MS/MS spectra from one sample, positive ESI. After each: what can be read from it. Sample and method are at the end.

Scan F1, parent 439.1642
70.0650 [17.0] C4H8N+
86.0963 [13.7] C5H12N+
106.0650 [100.0] C7H8N+
110.0712 [28.4] C5H8N3+
128.0527 [33.0] C6H10NS+
174.0582 [50.3] C7H12NO2S+
177.1021 [22.3] C10H13N2O+
191.0848 [33.3]
324.1369 [27.0] C15H22N3O3S+ loss of C4H5NO3
395.1740 [11.1] C18H27N4O4S+ loss of CO2
Result: C19H27N4O6S+; most likely C19H26N4O6S as [M+H]+. No structure assigned. Class: Carboxylic acids and derivatives. Confidence 0.91. It comes off at 221 s.

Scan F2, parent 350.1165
70.0651 [21.1] C4H8N+
86.0963 [36.1] C5H12N+
87.0552 [11.7] C3H7N2O+
106.0650 [100.0] C7H8N+
114.0007 [11.1] C4H4NOS+
143.0815 [23.0] C6H11N2O2+
160.0425 [14.1] C6H10NO2S+ loss of C10H10N2O2
174.0549 [14.6] C10H8NO2+ loss of C6H12N2O2S
191.0849 [12.3]
192.0475 [15.0] C10H10NOS+ loss of C6H10N2O3
Result: Composition C16H20N3O4S+; not identified further. Confidence 1.00. It comes off at 222 s.

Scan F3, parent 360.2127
70.0651 [14.3] C4H8N+
72.0807 [59.1] C4H10N+
84.0443 [18.8] C4H6NO+
86.0963 [100.0] C5H12N+
102.0548 [17.1] C4H8NO2+
183.1128 [10.2] C9H15N2O2+ loss of C7H15NO4
201.1234 [9.0] C9H17N2O3+ loss of C7H13NO3
215.1387 [27.5] C10H19N2O3+ loss of C6H11NO3
229.1178 [23.6] C10H17N2O4+ loss of C6H13NO2
243.1335 [37.5] C11H19N2O4+ loss of C5H11NO2
Result: C16H30N3O6+; most likely C16H29N3O6 as [M+H]+. No structure assigned. Confidence 0.99. It comes off at 225 s.
Candidates for C16H29N3O6 [M+H]+, with the chance of each: Ile-Glu-Val, CCC(C)C(N)C(=O)NC(CCC(=O)O)C(=O)NC(C(=O)O)C(C)C (0.43); Leu-Glu-Val, CC(C)CC(N)C(=O)NC(CCC(=O)O)C(=O)NC(C(=O)O)C(C)C (0.09); other (0.48)

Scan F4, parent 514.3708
70.0651 [46.1] C4H8N+
72.0807 [7.1] C4H10N+
86.0963 [100.0] C5H12N+
116.0704 [7.8] C5H10NO2+
120.0807 [7.3] C8H10N+
156.1129 [6.8] C7H14N3O+
158.0922 [6.9] C6H12N3O2+
175.1187 [14.0] C6H15N4O2+
199.1801 [14.1] C11H23N2O+
514.3702 [90.8] precursor
Result: Composition C24H48N7O5+; not identified further. Confidence 1.00. It comes off at 227 s.

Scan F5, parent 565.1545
295.0596 [100.0] C17H11O5+
307.0596 [57.6] C18H11O5+
325.0701 [67.8] C18H13O6+
337.0697 [51.8] C19H13O6+
349.0695 [54.7]
379.0801 [77.5]
409.0906 [56.3]
427.1017 [69.6] C22H19O9+ loss of C4H10O5
511.1225 [68.1] C26H23O11+ loss of 3 H2O
529.1330 [56.2] C26H25O12+ loss of 2 H2O
Result: [M+H]+ of Isoschaftoside (C26H28O14); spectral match. c1cc(O)ccc1-c1cc(=O)c2c(O)c(C3OCC(O)C(O)C3O)c(O)c(C3OC(CO)C(O)C(O)C3O)c2o1 Ambiguous: Schaftoside (O=c1cc(-c2ccc(O)cc2)oc2c(C3OCC(O)C(O)C3O)c(O)c(C3OC(CO)C(O)C(O)C3O)c(O)c12) fits too. It comes off at 227 s.

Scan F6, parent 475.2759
70.0651 [8.9] C4H8N+
72.0807 [6.5] C4H10N+
84.0443 [14.4] C4H6NO+
86.0963 [100.0] C5H12N+
102.0548 [12.0] C4H8NO2+
197.1283 [8.0] C10H17N2O2+
215.1387 [27.3] C10H19N2O3+
233.1491 [14.5] C10H21N2O4+
243.1334 [18.9] C11H19N2O4+
356.2169 [3.7]
Result: C21H39N4O8+; most likely C21H38N4O8 as [M+H]+. No structure assigned. Class: Polypeptides. Confidence 0.98. It comes off at 228 s.

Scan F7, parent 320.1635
56.0497 [57.3] C3H6N+
61.0107 [33.2] C2H5S+
86.0963 [47.5] C5H12N+
104.0527 [100.0] C4H10NS+
116.0705 [33.0] C5H10NO2+
120.0807 [24.7] C8H10N+
132.1018 [21.8] C6H14NO2+ loss of C7H12N2O2S
143.1177 [19.6] C7H15N2O+ loss of C6H11NO3S
189.0689 [29.7] C7H13N2O2S+ loss of C6H13NO2
189.1232 [34.1] C8H17N2O3+ loss of C5H9NOS
Result: C13H26N3O4S+; most likely C13H25N3O4S as [M+H]+. No structure assigned. Confidence 1.00. It comes off at 229 s.

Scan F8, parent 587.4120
70.0651 [14.0] C4H8N+
84.0807 [26.1] C5H10N+
86.0963 [100.0] C5H12N+
129.1022 [15.2] C6H13N2O+
130.0862 [13.2] C6H12NO2+
147.1127 [15.4] C6H15N2O2+
187.1440 [13.2] C9H19N2O2+
199.1803 [15.6] C11H23N2O+
227.1750 [11.0] C12H23N2O2+
587.4125 [81.5] precursor
Result: C28H55N6O7+; most likely C28H54N6O7 as [M+H]+. No structure assigned. Class: Carboxylic acids and derivatives. Confidence 0.94. It comes off at 229 s.

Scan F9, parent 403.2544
72.0807 [90.2] C4H10N+
74.0599 [8.5] C3H8NO+
86.0963 [100.0] C5H12N+
120.0655 [10.1] C4H10NO3+
129.1022 [12.7] C6H13N2O+
157.1334 [28.6] C8H17N2O+
185.1283 [33.4] C9H17N2O2+
219.1337 [22.2] C9H19N2O4+ loss of C9H16N2O2
247.1283 [8.2] C10H19N2O5+ loss of C8H16N2O
284.1971 [8.5] C14H26N3O3+ loss of C4H9NO3
Result: C18H35N4O6+; most likely C18H34N4O6 as [M+H]+. No structure assigned. Confidence 0.98. It comes off at 229 s.

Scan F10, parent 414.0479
57.0337 [22.0] C3H5O+
70.0651 [22.2]
76.9788 [10.8] C2H2ClO+
81.0335 [13.0] C5H5O+
85.0283 [99.8] C4H5O2+
121.0047 [13.4] C4H6ClO2+
163.0152 [15.9] C6H8ClO3+
180.9818 [19.5] C6H7Cl2O2+
198.9921 [100.0] C6H9Cl2O3+
216.0184 [14.2] C6H12Cl2NO3+ loss of C6H11ClO5
Result: Composition C12H23Cl3NO8+; not identified further. Class: Organooxygen compounds. Confidence 1.00. It comes off at 230 s.

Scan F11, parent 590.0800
70.0651 [25.4]
85.0283 [98.2] C4H5O2+
86.0963 [50.6]
95.0126 [29.4] C5H3O2+
141.0182 [100.0] C6H5O4+
145.0050 [29.3] C6H6ClO2+
163.0155 [49.4] C6H8ClO3+
180.9817 [50.2] C6H7Cl2O2+
181.0260 [83.3] C6H10ClO4+
198.9922 [97.6] C6H9Cl2O3+
Result: Composition C18H31Cl3NO14+; not identified further. Class: Organooxygen compounds. Confidence 0.99. It comes off at 231 s.

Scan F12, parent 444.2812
69.0698 [6.5] C5H9+
70.0651 [9.2] C4H8N+
72.0807 [5.8] C4H10N+
84.0443 [8.3] C4H6NO+
86.0963 [100.0] C5H12N+
131.1178 [13.7] C6H15N2O+
203.1387 [3.7]
225.1228 [6.8] C11H17N2O3+
242.1494 [37.4] C11H20N3O3+
355.2330 [5.9] C17H31N4O4+ loss of C3H7NO2
Result: C20H38N5O6+; most likely C20H37N5O6 as [M+H]+. No structure assigned. Confidence 1.00. It comes off at 232 s.

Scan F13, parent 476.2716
60.0445 [4.7] C2H6NO+
70.0651 [3.8]
86.0963 [100.0] C5H12N+
143.1177 [22.4] C7H15N2O+
171.1125 [11.7] C8H15N2O2+
193.0818 [4.6] C6H13N2O5+
201.1232 [8.5] C9H17N2O3+
284.1963 [10.7] C14H26N3O3+ loss of C6H12N2O5
306.1653 [4.7] C12H24N3O6+ loss of C8H14N2O2
371.2282 [5.9] C17H31N4O5+ loss of C3H7NO3
Result: C20H38N5O8+; most likely C20H37N5O8 as [M+H]+. No structure assigned. Confidence 0.98. It comes off at 232 s.

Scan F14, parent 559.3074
70.0651 [100.0] C4H8N+
86.0963 [22.4] C5H12N+
127.0865 [6.5] C6H11N2O+
157.0970 [10.2] C7H13N2O2+
167.0813 [15.5] C8H11N2O2+
185.0919 [7.5] C8H13N2O3+
224.1027 [6.5] C10H14N3O3+
311.1347 [8.4] C13H19N4O5+
424.2179 [23.2] C19H30N5O6+ loss of C5H13NO3
442.2282 [9.2] C19H32N5O7+ loss of C5H11NO2
Result: C24H43N6O9+; most likely C24H42N6O9 as [M+H]+. No structure assigned. Confidence 0.94. It comes off at 232 s.

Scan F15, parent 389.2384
86.0963 [100.0] C5H12N+
143.1178 [21.0] C7H15N2O+
171.1126 [11.1] C8H15N2O2+
219.1336 [14.3] C9H19N2O4+ loss of C8H14N2O2
284.1963 [6.0] C14H26N3O3+ loss of C3H7NO3
Result: C17H33N4O6+; most likely C17H32N4O6 as [M+H]+. No structure assigned. Confidence 0.97. It comes off at 233 s.

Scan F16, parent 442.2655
70.0650 [100.0] C4H8N+
72.0807 [26.4] C4H10N+
86.0963 [19.2] C5H12N+
127.0865 [7.6] C6H11N2O+
141.1020 [9.7] C7H13N2O+
169.0968 [4.8] C8H13N2O2+
186.1234 [14.9] C8H16N3O2+
200.1390 [6.0] C9H18N3O2+
214.1183 [4.7] C9H16N3O3+
229.1541 [82.7] C11H21N2O3+
Result: C20H36N5O6+; most likely C20H35N5O6 as [M+H]+. No structure assigned. Confidence 1.00. It comes off at 234 s.
Candidates for C20H35N5O6 [M+H]+, with the chance of each: CCC(C)C(NC(=O)C1CCCN1C(=O)C(NC(=O)C(N)CC(N)=O)C(C)C)C(=O)O (in silico) (0.10); CC(C)CC(NC(=O)C1CCCN1C(=O)C(NC(=O)C(N)CC(N)=O)C(C)C)C(=O)O (in silico) (0.05); other (0.85)

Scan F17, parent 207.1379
67.0543 [26.7] C5H7+ loss of C8H12O2
95.0854 [100.0] C7H11+ loss of C6H8O2
119.0491 [36.2] C8H7O+ loss of C5H12O
119.0855 [18.5] C9H11+ loss of C4H8O2
123.0803 [45.4] C8H11O+ loss of C5H8O
147.0440 [27.7]
149.0960 [55.0] C10H13O+ loss of C3H6O
175.0389 [44.3]
189.1272 [18.6] C13H17O+ loss of H2O
207.1378 [41.7] precursor
Result: Composition C13H19O2+; not identified further. Confidence 0.92. It comes off at 234 s.

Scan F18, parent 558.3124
70.0651 [100.0] C4H8N+
72.0807 [11.9] C4H10N+
74.0599 [18.9] C3H8NO+
86.0963 [75.3] C5H12N+
110.0712 [10.8] C5H8N3+
120.0806 [11.1] C8H10N+
181.0967 [14.2] C9H13N2O2+
215.1391 [10.6] C10H19N2O3+
219.1336 [18.7] C9H19N2O4+
423.2231 [12.3] C20H31N4O6+ loss of C5H13NO3
Result: C25H44N5O9+; most likely C25H43N5O9 as [M+H]+. No structure assigned. Confidence 0.97. It comes off at 235 s.
Candidates for C25H43N5O9 [M+H]+, with the chance of each: CCC(C)C(NC(=O)C1CCCN1C(=O)C(N)CCC(=O)O)C(=O)NC(C(=O)NC(C(=O)O)C(C)C)C(C)O (in silico) (0.11); other (0.89)

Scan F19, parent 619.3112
84.0807 [34.8] C5H10N+
86.0963 [53.3] C5H12N+
88.0392 [22.1] C3H6NO2+
104.0527 [41.2] C4H10NS+
146.0633 [49.8] C6H12NOS+
147.1126 [18.5] C6H15N2O2+
174.0582 [67.1] C7H12NO2S+
289.0846 [38.1]
360.1214 [28.0] C14H22N3O6S+
619.3105 [100.0] precursor
Result: C26H47N6O9S+; most likely C26H46N6O9S as [M+H]+. No structure assigned. Class: Polypeptides. Confidence 0.98. It comes off at 235 s.
Candidates for C26H46N6O9S [M+H]+, with the chance of each: CCC(C)C(NC(=O)C(C)NC(=O)C(CC(=O)O)NC(=O)C(CCSC)NC(C)=O)C(=O)NC(CCCCN)C(=O)O (in silico) (0.15); other (0.85)

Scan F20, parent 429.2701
70.0651 [100.0] C4H8N+
72.0807 [7.2] C4H10N+
74.0599 [5.0] C3H8NO+
86.0963 [4.6] C5H12N+
101.0709 [4.6] C4H9N2O+
128.1069 [3.6]
173.1283 [13.7] C8H17N2O2+
201.1229 [3.7]
229.1543 [78.3] C11H21N2O3+
Result: C20H37N4O6+; most likely C20H36N4O6 as [M+H]+. No structure assigned. Confidence 0.99. It comes off at 236 s.
Candidates for C20H36N4O6 [M+H]+, with the chance of each: CCC(C)C(NC(=O)C1CCCN1C(=O)C(NC(=O)C(N)C(C)O)C(C)C)C(=O)O (in silico) (0.09); CC(C)CC(NC(=O)C1CCCN1C(=O)C(NC(=O)C(N)C(C)O)C(C)C)C(=O)O (in silico) (0.03); other (0.88)

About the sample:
Organism: Mus musculus
Acquired on: Q Exactive
Study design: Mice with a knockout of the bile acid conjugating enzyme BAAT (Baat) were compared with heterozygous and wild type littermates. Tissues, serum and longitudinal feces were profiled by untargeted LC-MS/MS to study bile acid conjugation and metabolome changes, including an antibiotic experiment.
Extract: 70% methanol
Material: cecum
Data set: BAAT knockout mouse metabolome
